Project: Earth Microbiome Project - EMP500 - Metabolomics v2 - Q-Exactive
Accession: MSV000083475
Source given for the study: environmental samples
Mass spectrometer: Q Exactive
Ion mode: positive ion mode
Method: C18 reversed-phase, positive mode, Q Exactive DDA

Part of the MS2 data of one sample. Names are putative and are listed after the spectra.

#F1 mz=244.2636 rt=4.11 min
55.0547 4 C4H7+
57.0703 1 C4H9+
60.0812 17 C3H10N+
69.0702 10 C5H9+
71.0859 1 C5H11+
83.0856 7 C6H11+
85.1013 1 C6H13+
97.1012 7 C7H13+
111.1168 3 C8H15+
244.2635 100 C15H34NO+ (precursor)
#F2 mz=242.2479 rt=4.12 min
57.0703 2 C4H9+
60.0812 3 C3H10N+
71.0856 1 C5H11+
85.1012 11 C6H13+
95.0855 2 C7H11+
99.0804 1 C6H11O+
113.0960 16 C7H13O+
183.1743 9 C12H23O+ (loss of C3H9N)
242.2478 100 C15H32NO+ (precursor)
#F3 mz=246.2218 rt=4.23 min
131.0854 8 C10H11+
145.1010 30 C11H13+
159.1169 8 C12H15+ (loss of C5H13N)
173.0050 4
187.1479 51 C14H19+ (loss of C3H9N)
220.2453 3
246.2217 100 C17H28N+ (precursor)
#F4 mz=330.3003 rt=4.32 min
58.0656 9 C3H8N+
59.0734 27
60.0812 12 C3H10N+
81.0700 1
97.0648 1
99.0441 3
114.1279 2
170.1901 2
184.2064 2
188.1647 2
193.0034 1
202.0105 1
214.2162 5 C13H28NO+
228.2322 39 C14H30NO+
242.2478 100 C15H32NO+ (loss of C4H8O2)
244.2269 3
256.2604 1
258.2432 9 C15H32NO2+ (loss of C4H8O)
270.2783 2
312.2893 34 C19H38NO2+ (loss of H2O)
330.3002 56 C19H40NO3+ (precursor)
#F5 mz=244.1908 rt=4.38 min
55.0546 16 C4H7+
60.0812 100 C3H10N+
69.0701 66 C5H9+
71.0857 8 C5H11+
83.0857 36 C6H11+
97.1012 35 C7H13+
111.1169 23 C8H15+
133.9744 8
133.9848 7
185.1797 8
220.9067 17
#F6 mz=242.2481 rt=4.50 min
57.0703 6 C4H9+
60.0812 11 C3H10N+
67.0546 3
71.0494 10 C4H7O+
71.0857 4
81.0700 5 C6H9+
83.0858 2
95.0856 6 C7H11+
97.1013 1
109.1011 5 C8H13+
123.1168 2
127.1120 1
141.1273 3
183.1743 100 C12H23O+ (loss of C3H9N)
242.2478 22 C15H32NO+ (precursor)
#F7 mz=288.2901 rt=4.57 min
57.0704 4
58.0656 39 C3H8N+
59.0734 100
60.0812 4 C3H10N+
81.0700 10 C6H9+
84.0812 4
87.0443 21 C4H7O2+
90.9768 11
102.0912 6 C5H12NO+
114.1279 4 C7H16N+
123.0714 4
123.1168 10 C9H15+
128.1433 7 C8H18N+
142.1590 5 C9H20N+
143.0950 4
143.8987 4
170.1910 4 C11H24N+
176.8783 4
184.2063 6 C12H26N+
198.2213 7 C13H28N+ (loss of C4H10O2)
202.1069 7
214.2167 6 C13H28NO+ (loss of C4H10O)
220.9327 4
226.2525 14 C15H32N+ (loss of C2H6O2)
228.2323 23 C14H30NO+ (loss of C3H8O)
270.2790 28 C17H36NO+ (loss of H2O)
288.2895 96 C17H38NO2+ (precursor)
#F8 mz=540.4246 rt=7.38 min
64.9776 31
72.8797 4
81.0699 9 C6H9+
84.0806 9 C5H10N+
102.0912 39 C5H12NO+
105.1242 5
114.0122 5
123.1168 43 C9H15+
125.9471 6
200.9521 35
283.2634 47 C18H35O2+
340.3206 100 C21H42NO2+
366.3369 7 C23H44NO2+
540.4251 21 C31H58NO6+ (precursor)
#F9 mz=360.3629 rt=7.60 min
58.0656 22 C3H8N+
91.0543 55 C7H7+
268.2999 29 C18H38N+ (loss of C7H8)
360.3626 100 C25H46N+ (precursor)
#F10 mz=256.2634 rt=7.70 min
55.0547 1 C4H7+
57.0704 6 C4H9+
60.0812 2
69.0702 1 C5H9+
71.0858 2 C5H11+
74.0603 3 C3H8NO+
83.0857 1 C6H11+
85.1013 1 C6H13+
88.0758 12 C4H10NO+
100.0758 1 C5H10NO+
102.0914 8 C5H12NO+
116.1070 2 C6H14NO+
130.1228 1 C7H16NO+
200.2005 1
256.2634 100 C16H34NO+ (precursor)
#F11 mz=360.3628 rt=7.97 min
58.0656 20 C3H8N+
91.0543 48 C7H7+
268.2999 26 C18H38N+ (loss of C7H8)
360.3626 100 C25H46N+ (precursor)

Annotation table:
F1 (244.2636): The ion is C15H34NO+.
F2 (242.2479): The ion is C15H32NO+.
Chance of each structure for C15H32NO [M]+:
  CCCCCCC(=O)CCCCC[N+](C)(C)C (in silico), p=11%
  other, p=89%
F3 (246.2218): The ion is C17H28N+.
F4 (330.3003): The ion is C19H40NO3+.
F5 (244.1908): Ion formula probably C13H26NO3+. Another ion of the same compound would help confirm this.
F6 (242.2481): Ion C15H32NO+, likely [M]+ of C15H32NO; structure open. (p = 0.89).
Chance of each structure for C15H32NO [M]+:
  CCCCCCCC(=O)CCCC[N+](C)(C)C (in silico), p=20%
  other, p=80%
F7 (288.2901): The ion is C17H38NO2+. (p = 0.91)
F8 (540.4246): Ion C31H58NO6+, likely [M+H]+ of C31H57NO6; structure open. Class: Fatty Acyls. (p = 0.93).
Chance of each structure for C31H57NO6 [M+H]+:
  CCCCCCCCCCCCCCCC(=O)OCCN1C(C)(C)CC(OC(=O)CCC(=O)O)CC1(C)C (in silico), p=23%
  other, p=77%
F9 (360.3629): Cetalkonium, CCCCCCCCCCCCCCCC[N+](C)(C)Cc1ccccc1 or a close isomer (C25H46N, [M]+).
Chance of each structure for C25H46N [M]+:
  Cetalkonium, CCCCCCCCCCCCCCCC[N+](C)(C)Cc1ccccc1, p=97%
  other, p=3%
F10 (256.2634): Neutral formula C16H33NO ([M+H]+); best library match Palmitamide, SMILES CCCCCCCCCCCCCCCC(N)=O. In shorthand, FA 16:0 amide. Branching and double-bond position are not determined by this spectrum.
F11 (360.3628): Cetalkonium, CCCCCCCCCCCCCCCC[N+](C)(C)Cc1ccccc1 or a close isomer (C25H46N, [M]+). Class: Benzene and substituted derivatives. (p = 0.97).
Chance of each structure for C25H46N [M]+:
  Cetalkonium, CCCCCCCCCCCCCCCC[N+](C)(C)Cc1ccccc1, p=97%
  other, p=3%
